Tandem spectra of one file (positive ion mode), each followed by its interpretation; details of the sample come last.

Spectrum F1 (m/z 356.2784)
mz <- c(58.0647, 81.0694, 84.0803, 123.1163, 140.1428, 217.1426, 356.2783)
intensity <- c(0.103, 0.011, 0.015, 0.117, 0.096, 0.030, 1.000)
ann <- c("C3H8N+", "C6H9+", "C5H10N+", "C9H15+", "C9H18N+", "C11H21O4+", "C20H38NO4+ precursor")
-> Composition C20H38NO4+; not identified further. (p = 1.00). tR 7.2 min.

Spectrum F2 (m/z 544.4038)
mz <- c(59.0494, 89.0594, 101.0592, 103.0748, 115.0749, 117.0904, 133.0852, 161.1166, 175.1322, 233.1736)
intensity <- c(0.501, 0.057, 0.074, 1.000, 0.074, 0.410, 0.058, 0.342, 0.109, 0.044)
ann <- c("C3H7O+", "C4H9O2+", "C5H9O2+", "C5H11O2+", "C6H11O2+", "C6H13O2+", "C6H13O3+", "C8H17O3+", "C9H19O3+", "C12H25O4+")
-> C26H58NO10+; most likely C26H54O10 as [M+NH4]+. No structure assigned. Class: Organooxygen compounds. (p = 0.98). tR 7.2 min.

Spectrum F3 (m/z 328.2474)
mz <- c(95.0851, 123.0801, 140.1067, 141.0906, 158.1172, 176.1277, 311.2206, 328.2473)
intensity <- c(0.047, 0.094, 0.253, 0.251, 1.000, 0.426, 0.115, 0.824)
ann <- c(NA, "C8H11O+", "C8H14NO+", NA, "C8H16NO2+", "C8H18NO3+", NA, "C18H34NO4+ precursor")
-> Level 3: C18H33NO4 | [M+H]+ | CC(C)CC1NC(=O)CCCCCCCC(C)OC(=O)CC1O or isomer. tR 7.5 min.

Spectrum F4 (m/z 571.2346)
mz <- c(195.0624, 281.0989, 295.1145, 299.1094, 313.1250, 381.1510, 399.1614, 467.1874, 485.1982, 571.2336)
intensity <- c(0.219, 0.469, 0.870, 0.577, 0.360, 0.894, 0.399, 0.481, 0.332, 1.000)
ann <- c("C8H12NaO4+", "C12H18NaO6+", "C13H20NaO6+", "C12H20NaO7+", "C13H22NaO7+", "C17H26NaO8+", "C17H28NaO9+", "C21H32NaO10+", "C21H34NaO11+ loss of C4H6O2", "C25H40NaO13+ precursor")
-> C25H40NaO13+; most likely C25H40O13 as [M+Na]+. No structure assigned. Class: Carboxylic acids and derivatives. (p = 0.95). tR 7.5 min.
Structure candidates for C25H40O13 [M+Na]+, most likely first: COC(=O)CC(C)OC(=O)CC(C)OC(=O)CC(C)OC(=O)CC(C)OC(=O)CC(C)OC(=O)CC(C)O (in silico) 0.18; CCC(O)C(=O)OC(CC)C(=O)OC(CC)C(=O)OC(CC)C(=O)OC(CC)C(=O)OC(CC)C(=O)OC 0.04; something else 0.78

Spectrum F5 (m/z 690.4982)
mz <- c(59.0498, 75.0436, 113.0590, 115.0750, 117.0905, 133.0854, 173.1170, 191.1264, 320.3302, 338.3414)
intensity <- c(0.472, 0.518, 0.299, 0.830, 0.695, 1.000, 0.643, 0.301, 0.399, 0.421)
ann <- c("C3H7O+", "C3H7O2+", "C6H9O2+", "C6H11O2+", "C6H13O2+", "C6H13O3+", "C9H17O3+", "C9H19O4+", "C22H42N+", "C22H44NO+")
-> Composition C33H72NO13+; not identified further. (p = 0.93). tR 7.7 min.

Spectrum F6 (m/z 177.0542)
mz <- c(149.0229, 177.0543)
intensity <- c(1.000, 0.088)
ann <- c("C8H5O3+ loss of C2H4", "C10H9O3+ precursor")
-> Composition C10H9O3+; not identified further. (p = 1.00). tR 7.8 min.
Structure candidates for C10H10O4 [M+H-H2O]+, most likely first: Monoethyl phthalate, CCOC(=O)c1ccccc1C(=O)O 0.35; something else 0.65

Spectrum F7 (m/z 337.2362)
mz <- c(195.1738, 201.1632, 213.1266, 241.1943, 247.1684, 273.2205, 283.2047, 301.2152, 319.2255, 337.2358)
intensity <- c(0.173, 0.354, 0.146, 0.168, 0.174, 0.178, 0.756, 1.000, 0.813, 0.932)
ann <- c("C13H23O+", "C15H21+", NA, "C18H25+ loss of C2H8O4", "C16H23O2+ loss of C4H10O2", "C19H29O+ loss of CH2O2 + H2O", "C20H27O+ loss of 3 H2O", "C20H29O2+ loss of 2 H2O", "C20H31O3+ loss of H2O", "C20H33O4+ precursor")
-> Composition C20H33O4+; not identified further. (p = 1.00). tR 7.9 min.

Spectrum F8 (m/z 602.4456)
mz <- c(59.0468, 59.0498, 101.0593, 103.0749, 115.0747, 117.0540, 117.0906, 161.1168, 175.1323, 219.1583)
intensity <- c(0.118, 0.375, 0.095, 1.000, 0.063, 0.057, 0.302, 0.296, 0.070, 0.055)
ann <- c(NA, "C3H7O+", "C5H9O2+", "C5H11O2+", "C6H11O2+", "C5H9O3+", "C6H13O2+", "C8H17O3+", "C9H19O3+", "C11H23O4+")
-> C29H64NO11+; most likely C29H60O11 as [M+NH4]+. No structure assigned. Class: Organooxygen compounds. (p = 0.97). tR 7.9 min.

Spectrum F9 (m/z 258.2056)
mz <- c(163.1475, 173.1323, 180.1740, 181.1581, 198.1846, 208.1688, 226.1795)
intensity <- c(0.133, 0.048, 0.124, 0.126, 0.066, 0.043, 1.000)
ann <- c("C12H19+ loss of C2H9NO3", "C13H17+ loss of CH11NO3", "C12H22N+ loss of C2H6O3", "C12H21O+ loss of C2H7NO2", "C12H24NO+ loss of C2H4O2", "C13H22NO+ loss of CH6O2", "C13H24NO2+ loss of CH4O")
-> C14H28NO3+; most likely C14H27NO3 as [M+H]+. No structure assigned. Class: Fatty Acyls. (p = 0.98). tR 8.0 min.
Structure candidates for C14H27NO3 [M+H]+, most likely first: COC(=O)CCCCCCCCCCCC(N)=O (in silico) 0.08; 14-amino-14-oxotetradecanoic acid, NC(=O)CCCCCCCCCCCCC(=O)O (in silico) 0.03; something else 0.89

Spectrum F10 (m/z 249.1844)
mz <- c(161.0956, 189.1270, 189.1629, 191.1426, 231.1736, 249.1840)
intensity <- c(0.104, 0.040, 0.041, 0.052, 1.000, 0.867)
ann <- c("C11H13O+ loss of C5H12O", "C13H17O+ loss of C3H8O", "C14H21+ loss of C2H4O2", "C13H19O+ loss of C3H6O", "C16H23O+ loss of H2O", "C16H25O2+ precursor")
-> C16H25O2+; most likely C16H24O2 as [M+H]+. No structure assigned. (p = 0.98). tR 8.0 min.
Structure candidates for C16H24O2 [M+H]+, most likely first: CC1=C2CC3CC(CO)C(C)C2(CC1=O)C3(C)C 0.13; CCCC1CCC2=C(CCC3(C)C2=CCC3O)O1 0.08; CC1(C)CCCC2(C)C1=CC(=O)C1(C)OCCC21 0.04; something else 0.75

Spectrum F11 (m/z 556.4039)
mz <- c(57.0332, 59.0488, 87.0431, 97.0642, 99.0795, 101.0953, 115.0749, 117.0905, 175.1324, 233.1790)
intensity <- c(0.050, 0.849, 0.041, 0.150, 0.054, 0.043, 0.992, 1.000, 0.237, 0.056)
ann <- c("C3H5O+", "C3H7O+", "C4H7O2+", "C6H9O+", "C6H11O+", "C6H13O+", "C6H11O2+", "C6H13O2+", "C9H19O3+", NA)
-> C27H58NO10+; most likely C27H54O10 as [M+NH4]+. No structure assigned. Class: Organooxygen compounds. (p = 0.95). tR 8.0 min.
Structure candidates for C27H54O10 [M+NH4]+, most likely first: CC(O)COC(C)COC(C)COC(C)COC(C)COC(C)COC(C)COC(C)COCC1CO1 (in silico) 0.11; CC(CO)OCC(C)OCC(C)OCC(C)OCC(C)OCC(C)OCC(C)OCC(C)OCC1CO1 (in silico) 0.03; something else 0.86

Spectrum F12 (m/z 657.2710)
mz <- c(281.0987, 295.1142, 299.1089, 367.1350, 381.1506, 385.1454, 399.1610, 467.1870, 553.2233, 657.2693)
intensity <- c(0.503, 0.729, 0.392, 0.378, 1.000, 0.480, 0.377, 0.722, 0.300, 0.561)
ann <- c("C12H18NaO6+", "C13H20NaO6+", "C12H20NaO7+", "C16H24NaO8+", "C17H26NaO8+", "C16H26NaO9+", "C17H28NaO9+", "C21H32NaO10+", "C25H38NaO12+", "C29H46NaO15+ precursor")
-> Composition C29H46NaO15+; not identified further. Class: Carboxylic acids and derivatives. (p = 0.99). tR 8.1 min.

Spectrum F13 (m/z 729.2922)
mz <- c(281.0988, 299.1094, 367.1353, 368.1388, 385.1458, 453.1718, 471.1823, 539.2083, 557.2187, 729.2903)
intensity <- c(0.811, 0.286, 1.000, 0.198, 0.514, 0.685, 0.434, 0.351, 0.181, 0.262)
ann <- c("C12H18NaO6+", "C12H20NaO7+", "C16H24NaO8+", NA, "C16H26NaO9+", "C20H30NaO10+", "C20H32NaO11+", "C24H36NaO12+", "C24H38NaO13+", "C32H50NaO17+ precursor")
-> C32H50NaO17+; most likely C32H50O17 as [M+Na]+. No structure assigned. Class: Carboxylic acids and derivatives. (p = 0.99). tR 8.2 min.
Structure candidates for C32H50O17 [M+Na]+, most likely first: CC(O)CC(=O)OC(C)CC(=O)OC(C)CC(=O)OC(C)CC(=O)OC(C)CC(=O)OC(C)CC(=O)OC(C)CC(=O)OC(C)CC(=O)O (in silico) 0.23; something else 0.77

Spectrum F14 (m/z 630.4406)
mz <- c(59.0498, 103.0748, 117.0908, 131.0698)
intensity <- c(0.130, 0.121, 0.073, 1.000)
ann <- c("C3H7O+", "C5H11O2+", "C6H13O2+", "C6H11O3+")
-> C30H64NO12+; most likely C30H60O12 as [M+NH4]+. No structure assigned. (p = 0.95). tR 8.3 min.
Structure candidates for C30H60O12 [M+NH4]+, most likely first: CC(O)COC(C)COC(C)COC(C)COC(C)COC(C)COC(C)COC(C)COC(C)COC(C)C(=O)O (in silico) 0.09; CC(O)COC(C)COC(C)COC(C)COC(C)COC(C)COC(C)COC(C)COC(C)COCCC(=O)O 0.06; something else 0.85

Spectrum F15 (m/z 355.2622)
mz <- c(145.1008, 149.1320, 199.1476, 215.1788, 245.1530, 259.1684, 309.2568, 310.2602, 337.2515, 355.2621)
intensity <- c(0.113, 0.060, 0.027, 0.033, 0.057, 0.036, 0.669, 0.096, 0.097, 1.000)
ann <- c("C11H13+", "C11H17+", "C15H19+", "C16H23+", "C16H21O2+", "C17H23O2+ loss of C7H12", "C23H33+ loss of CH2O2", NA, "C24H33O+ loss of H2O", "C24H35O2+ precursor")
-> Composition C24H35O2+; not identified further. Possibly formed in the source. (p = 1.00). tR 8.4 min.

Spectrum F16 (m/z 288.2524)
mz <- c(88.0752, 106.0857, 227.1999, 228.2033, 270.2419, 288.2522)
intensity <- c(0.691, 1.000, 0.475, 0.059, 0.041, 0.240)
ann <- c("C4H10NO+", "C4H12NO2+", "C14H27O2+ loss of C2H7NO", NA, "C16H32NO2+ loss of H2O", "C16H34NO3+ precursor")
-> Lauryl diethanolamide, C16H33NO3, [M+H]+, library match (level 2). SMILES CCCCCCCCCCCC(=O)N(CCO)CCO The spectrum does not place double bonds or branches. tR 8.6 min.

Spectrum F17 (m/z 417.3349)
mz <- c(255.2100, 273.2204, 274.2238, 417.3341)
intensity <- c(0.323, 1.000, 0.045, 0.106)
ann <- c("C19H27+", "C19H29O+", NA, "C27H45O3+ precursor")
-> [M+H]+ of Tigogenin (C27H44O3); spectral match. CC1CCC2(OC1)OC1CC3C4CCC5CC(O)CCC5(C)C4CCC3(C)C1C2C. Class: Prenol lipids. tR 8.6 min.

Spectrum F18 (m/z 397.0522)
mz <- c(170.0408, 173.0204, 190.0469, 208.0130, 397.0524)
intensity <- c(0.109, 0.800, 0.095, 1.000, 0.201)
ann <- c("C8H6F2NO+", "C8H4F3O+ from *C(=O)c1ccccc1C(F)(F)F", "C8H7F3NO+ from *NC(=O)c1ccccc1C(F)(F)F", "C8H6ClF3N+ from *CCc1ncc(C(F)(F)F)cc1Cl", "C16H12ClF6N2O+ precursor")
-> C16H11ClF6N2O, seen as [M+H]+; assigned to Fluopyram, O=C(NCCc1ncc(C(F)(F)F)cc1Cl)c1ccccc1C(F)(F)F. Class: Benzene and substituted derivatives. (p = 0.94). tR 8.7 min.
Structure candidates for C16H11ClF6N2O [M+H]+, most likely first: Fluopyram, O=C(NCCc1ncc(C(F)(F)F)cc1Cl)c1ccccc1C(F)(F)F 0.94; something else 0.06

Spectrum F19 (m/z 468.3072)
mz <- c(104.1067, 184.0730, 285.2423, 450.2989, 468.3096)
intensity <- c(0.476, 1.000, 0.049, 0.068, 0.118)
ann <- c("C5H14NO+", "C5H15NO4P+", "C17H33O3+", NA, "C22H47NO7P+ precursor")
-> LPC 14:0, C22H46NO7P, [M+H]+; lysophosphatidylcholine by its class-specific fragments. tR 8.7 min.

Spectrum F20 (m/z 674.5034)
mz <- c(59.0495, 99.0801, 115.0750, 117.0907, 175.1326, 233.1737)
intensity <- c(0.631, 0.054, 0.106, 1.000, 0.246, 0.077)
ann <- c("C3H7O+", "C6H11O+", "C6H11O2+", "C6H13O2+", "C9H19O3+", "C12H25O4+")
-> C33H68O12, seen as [M+NH4]+; assigned to PPG (11), CC(O)COC(C)COC(C)COC(C)COC(C)COC(C)COC(C)COC(C)COC(C)COC(C)COC(C)CO. Class: Organooxygen compounds. (p = 0.92). tR 8.7 min.
Structure candidates for C33H68O12 [M+NH4]+, most likely first: PPG (11), CC(O)COC(C)COC(C)COC(C)COC(C)COC(C)COC(C)COC(C)COC(C)COC(C)COC(C)CO 0.92; something else 0.08

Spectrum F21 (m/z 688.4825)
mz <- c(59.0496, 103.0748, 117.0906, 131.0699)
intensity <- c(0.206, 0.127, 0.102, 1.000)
ann <- c("C3H7O+", "C5H11O2+", "C6H13O2+", "C6H11O3+")
-> C33H70NO13+; most likely C33H66O13 as [M+NH4]+. No structure assigned. (p = 0.94). tR 8.7 min.
Structure candidates for C33H66O13 [M+NH4]+, most likely first: CC(O)COC(C)COC(C)COC(C)COC(C)COC(C)COC(C)COC(C)COC(C)COC(C)COC(C)C(=O)O (in silico) 0.12; CC(O)COC(C)COC(C)COC(C)COC(C)COC(C)COC(C)COC(C)COC(C)COC(C)COCCC(=O)O 0.06; something else 0.82

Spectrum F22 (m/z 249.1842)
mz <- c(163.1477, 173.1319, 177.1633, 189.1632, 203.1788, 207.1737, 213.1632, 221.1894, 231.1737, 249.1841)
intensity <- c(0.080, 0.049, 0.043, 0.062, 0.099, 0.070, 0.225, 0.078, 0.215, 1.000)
ann <- c("C12H19+ loss of C4H6O2", "C13H17+ loss of C3H8O2", "C13H21+ loss of C3H4O2", "C14H21+ loss of C2H4O2", "C15H23+ loss of CH2O2", "C14H23O+ loss of C2H2O", "C16H21+ loss of 2 H2O", "C15H25O+ loss of CO", "C16H23O+ loss of H2O", "C16H25O2+ precursor")
-> Composition C16H25O2+; not identified further. (p = 1.00). tR 8.8 min.

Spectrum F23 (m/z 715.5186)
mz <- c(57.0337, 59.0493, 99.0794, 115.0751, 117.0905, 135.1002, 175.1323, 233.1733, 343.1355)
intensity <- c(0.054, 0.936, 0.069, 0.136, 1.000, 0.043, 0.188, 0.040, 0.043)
ann <- c("C3H5O+", "C3H7O+", "C6H11O+", "C6H11O2+", "C6H13O2+", "C6H15O3+", "C9H19O3+", "C12H25O4+", NA)
-> C36H74O13, seen as [M+H]+; assigned to PPG (12), CC(O)COC(C)COC(C)COC(C)COC(C)COC(C)COC(C)COC(C)COC(C)COC(C)COC(C)COC(C)CO. Class: Organooxygen compounds. (p = 0.94). tR 9.0 min.
Structure candidates for C36H74O13 [M+H]+, most likely first: PPG (12), CC(O)COC(C)COC(C)COC(C)COC(C)COC(C)COC(C)COC(C)COC(C)COC(C)COC(C)COC(C)CO 0.94; something else 0.06

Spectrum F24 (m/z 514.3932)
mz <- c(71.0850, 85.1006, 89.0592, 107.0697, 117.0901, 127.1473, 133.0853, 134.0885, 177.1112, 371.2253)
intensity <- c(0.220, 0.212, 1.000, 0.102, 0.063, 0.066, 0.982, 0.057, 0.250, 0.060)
ann <- c("C5H11+", "C6H13+", "C4H9O2+", "C4H11O3+", "C6H13O2+", "C9H19+", "C6H13O3+", NA, "C8H17O4+", "C16H35O9+")
-> C25H56NO9+; most likely C25H52O9 as [M+NH4]+. No structure assigned. Class: Organooxygen compounds. (p = 0.93). tR 9.1 min.
Structure candidates for C25H52O9 [M+NH4]+, most likely first: CCCCCCCCCOCCOCCOCCOCCOCCOCCOCCOCCO 0.46; CC(C)CCCCCCOCCOCCOCCOCCOCCOCCOCCOCCO (in silico) 0.03; something else 0.51

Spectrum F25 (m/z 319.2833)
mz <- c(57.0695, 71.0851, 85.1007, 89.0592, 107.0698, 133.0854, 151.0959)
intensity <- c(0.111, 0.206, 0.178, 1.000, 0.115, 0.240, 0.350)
ann <- c("C4H9+", "C5H11+", "C6H13+", NA, "C4H11O3+", NA, "C6H15O4+")
-> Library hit: Triethylene Glycol Monododecyl Ether; C18H38O4; [M+H]+; CCCCCCCCCCCCOCCOCCOCCO. Chain isomers are possible. tR 9.2 min.

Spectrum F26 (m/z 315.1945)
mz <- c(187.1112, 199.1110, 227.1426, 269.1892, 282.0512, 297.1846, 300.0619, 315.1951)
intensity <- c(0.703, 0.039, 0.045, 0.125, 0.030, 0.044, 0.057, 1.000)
ann <- c("C13H15O+", "C14H15O+", "C16H19O+ loss of C4H8O2", "C19H25O+ loss of CH2O2", NA, NA, NA, "C20H27O3+ precursor")
-> C20H26O3, [M+H]+: 1,4a-dimethyl-9-oxo-7-propan-2-yl-3,4,10,10a-tetrahydro-2H-phenanthrene-1-carboxylic acid or an isomer (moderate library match). CC(C)c1ccc2c(c1)C(=O)CC1C(C)(C(=O)O)CCCC21C. tR 9.2 min.

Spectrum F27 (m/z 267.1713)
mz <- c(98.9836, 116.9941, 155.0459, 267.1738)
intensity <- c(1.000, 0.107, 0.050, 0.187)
ann <- c("H4O4P+", NA, "C4H12O4P+", "C12H28O4P+ precursor")
-> Tributyl phosphate, C12H27O4P, [M+H]+, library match (level 2). SMILES CCCCOP(=O)(OCCCC)OCCCC. (Organic acids and derivatives / Organic phosphoric acids and derivatives). tR 9.2 min.

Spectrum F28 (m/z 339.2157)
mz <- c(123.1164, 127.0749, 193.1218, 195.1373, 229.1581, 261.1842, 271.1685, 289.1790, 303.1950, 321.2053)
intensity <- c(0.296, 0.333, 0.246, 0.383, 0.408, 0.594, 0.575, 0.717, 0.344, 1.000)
ann <- c("C9H15+", "C7H11O2+", "C12H17O2+", "C12H19O2+", "C16H21O+", "C17H25O2+ loss of C2H6O3", "C18H23O2+ loss of CH8O3", "C18H25O3+ loss of CH6O2", "C19H27O3+ loss of 2 H2O", "C19H29O4+ loss of H2O")
-> Composition C19H31O5+; not identified further. (p = 1.00). tR 9.3 min.

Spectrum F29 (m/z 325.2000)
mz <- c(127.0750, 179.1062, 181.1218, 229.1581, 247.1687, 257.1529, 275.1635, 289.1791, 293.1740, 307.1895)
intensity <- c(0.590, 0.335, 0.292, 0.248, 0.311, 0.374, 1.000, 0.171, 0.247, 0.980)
ann <- c("C7H11O2+", "C11H15O2+", "C11H17O2+", "C16H21O+ loss of C2H8O4", "C16H23O2+ loss of C2H6O3", "C17H21O2+ loss of CH8O3", "C17H23O3+ loss of CH6O2", "C18H25O3+ loss of 2 H2O", "C17H25O4+ loss of CH4O", "C18H27O4+ loss of H2O")
-> Composition C18H29O5+; not identified further. (p = 1.00). tR 9.3 min.

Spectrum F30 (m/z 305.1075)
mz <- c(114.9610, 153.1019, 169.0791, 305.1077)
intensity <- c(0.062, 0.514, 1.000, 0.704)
ann <- c("H4O3PS+", NA, "C8H13N2S+", "C12H22N2O3PS+ precursor")
-> C12H21N2O3PS, seen as [M+H]+; assigned to diazinon, CCOP(=S)(OCC)Oc1cc(C)nc(C(C)C)n1. Class: Carboxylic acids and derivatives. (p = 0.93). tR 9.3 min.
Structure candidates for C12H21N2O3PS [M+H]+, most likely first: diazinon, CCOP(=S)(OCC)Oc1cc(C)nc(C(C)C)n1 0.93; something else 0.07

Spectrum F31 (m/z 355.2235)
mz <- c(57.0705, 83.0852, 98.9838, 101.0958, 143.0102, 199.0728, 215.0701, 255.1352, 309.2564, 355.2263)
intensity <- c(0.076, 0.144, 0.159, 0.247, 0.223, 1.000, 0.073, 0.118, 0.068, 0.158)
ann <- c("C4H9+", "C6H11+", "H4O4P+", "C6H13O+", "C2H8O5P+", "C6H16O5P+", NA, "C10H24O5P+", NA, "C16H36O6P+ precursor")
-> C16H36O6P+; most likely C16H35O6P as [M+H]+. No structure assigned. Class: Organic phosphoric acids and derivatives. (p = 0.97). tR 9.5 min.
Structure candidates for C16H35O6P [M+H]+, most likely first: CCCCOCCOP(=O)(OCCCC)OCCOCCCC (in silico) 0.22; something else 0.78

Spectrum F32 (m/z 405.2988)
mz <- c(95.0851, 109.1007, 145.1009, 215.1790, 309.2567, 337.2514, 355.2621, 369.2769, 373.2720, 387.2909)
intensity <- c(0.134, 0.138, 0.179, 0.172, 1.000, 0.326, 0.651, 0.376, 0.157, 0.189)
ann <- c("C7H11+", "C8H13+", "C11H13+", "C16H23+", "C23H33+ loss of C2H8O4", "C24H33O+ loss of CH8O3", "C24H35O2+ loss of CH6O2", "C25H37O2+ loss of 2 H2O", "C24H37O3+ loss of CH4O", NA)
-> C25H40O4, [M+H]+: methyl (3alpha)-3-hydroxy-12-oxocholan-24-oate or an isomer (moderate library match). COC(=O)CCC(C)C1CCC2C3CCC4CC(O)CCC4(C)C3CC(=O)C12C. Belongs to Steroids and steroid derivatives. tR 9.5 min.

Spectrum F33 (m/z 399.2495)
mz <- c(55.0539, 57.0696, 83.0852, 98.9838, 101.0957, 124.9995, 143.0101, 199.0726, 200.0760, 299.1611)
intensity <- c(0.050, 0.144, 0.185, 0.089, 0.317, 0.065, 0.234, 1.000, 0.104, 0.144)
ann <- c(NA, "C4H9+", "C6H11+", "H4O4P+", "C6H13O+", "C2H6O4P+", "C2H8O5P+", "C6H16O5P+", NA, "C12H28O6P+")
-> Neutral formula C18H39O7P ([M+H]+); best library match Tri(butoxyethyl)phosphate, SMILES CCCCOCCOP(=O)(OCCOCCCC)OCCOCCCC. No standard was run, so an isomer is possible. tR 9.6 min.

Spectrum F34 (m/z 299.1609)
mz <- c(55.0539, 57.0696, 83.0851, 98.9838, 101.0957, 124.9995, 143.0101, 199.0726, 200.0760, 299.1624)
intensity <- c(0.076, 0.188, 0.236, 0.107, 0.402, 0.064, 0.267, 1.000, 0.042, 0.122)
ann <- c("C4H7+", "C4H9+ from *CCCC", "C6H11+", "H4O4P+", "C6H13O+ from *CCOCCCC", NA, "C2H8O5P+", "C6H16O5P+ from *OP(=O)(O)OCCOCCCC", NA, "C12H28O6P+ precursor")
-> C12H27O6P, seen as [M+H]+. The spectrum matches Bis(2-butoxyethyl) hydrogen phosphate, CCCCOCCOP(=O)(O)OCCOCCCC (MSI level 2). tR 9.6 min.

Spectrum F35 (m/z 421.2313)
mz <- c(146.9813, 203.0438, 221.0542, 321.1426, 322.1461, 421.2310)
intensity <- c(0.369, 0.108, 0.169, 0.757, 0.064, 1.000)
ann <- c("C2H5NaO4P+", "C6H13NaO4P+", "C6H15NaO5P+", "C12H27NaO6P+", NA, "C18H39NaO7P+ precursor")
-> C18H39NaO7P+; most likely C18H39O7P as [M+Na]+. No structure assigned. Class: Organic phosphoric acids and derivatives. (p = 1.00). tR 9.6 min.
Structure candidates for C18H39O7P [M+Na]+, most likely first: Tri(butoxyethyl)phosphate, CCCCOCCOP(=O)(OCCOCCCC)OCCOCCCC 0.17; something else 0.83

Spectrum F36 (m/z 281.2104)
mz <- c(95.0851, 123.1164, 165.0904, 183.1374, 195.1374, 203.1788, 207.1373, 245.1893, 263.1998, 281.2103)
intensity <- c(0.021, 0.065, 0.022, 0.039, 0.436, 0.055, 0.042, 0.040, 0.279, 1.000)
ann <- c("C7H11+", "C9H15+", "C10H13O2+", "C11H19O2+ loss of C6H10O", "C12H19O2+ loss of C5H10O", "C15H23+ loss of C2H6O3", "C13H19O2+ loss of C4H10O", "C17H25O+ loss of 2 H2O", "C17H27O2+ loss of H2O", "C17H29O3+ precursor")
-> C17H29O3+; most likely C17H28O3 as [M+H]+. No structure assigned. (p = 0.94). tR 9.6 min.

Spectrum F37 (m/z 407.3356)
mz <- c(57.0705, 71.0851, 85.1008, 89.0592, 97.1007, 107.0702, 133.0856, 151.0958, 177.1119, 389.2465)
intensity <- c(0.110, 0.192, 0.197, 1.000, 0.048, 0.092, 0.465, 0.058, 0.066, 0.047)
ann <- c("C4H9+", "C5H11+", "C6H13+", NA, "C7H13+", NA, NA, "C6H15O4+", NA, NA)
-> [M+H]+ of C22H46O6. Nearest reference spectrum Laureth-5, CCCCCCCCCCCCOCCOCCOCCOCCOCCO; the fit is partial, so an isomer is as likely. Chain, branch and double-bond positions are not determined. (Organic oxygen compounds > Organooxygen compounds). tR 9.6 min.

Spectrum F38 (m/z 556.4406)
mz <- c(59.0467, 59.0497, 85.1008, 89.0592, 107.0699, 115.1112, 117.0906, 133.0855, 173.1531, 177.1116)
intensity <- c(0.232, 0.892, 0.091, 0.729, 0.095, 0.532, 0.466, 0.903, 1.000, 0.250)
ann <- c(NA, "C3H7O+", "C6H13+", "C4H9O2+", "C4H11O3+", "C7H15O+", "C6H13O2+", "C6H13O3+", "C10H21O2+", "C8H17O4+")
-> C28H62NO9+; most likely C28H58O9 as [M+NH4]+. No structure assigned. (p = 0.99). tR 9.8 min.
Structure candidates for C28H58O9 [M+NH4]+, most likely first: Octaethylene glycol monododecyl ether, CCCCCCCCCCCCOCCOCCOCCOCCOCCOCCOCCOCCO 0.30; CCCCCCOCCOCCOCCOCCOCCOCCOCCOCCOCCCCCC 0.05; CCCCOCC(C)OCC(C)OCC(C)OCC(C)OCC(C)OCC(C)OCC(C)OCC(C)O 0.03; something else 0.62

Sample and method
Source given for the study: environmental samples
Instrument: LTQ Orbitrap Elite
Run details: material: sea spray aerosol on filter
Dataset: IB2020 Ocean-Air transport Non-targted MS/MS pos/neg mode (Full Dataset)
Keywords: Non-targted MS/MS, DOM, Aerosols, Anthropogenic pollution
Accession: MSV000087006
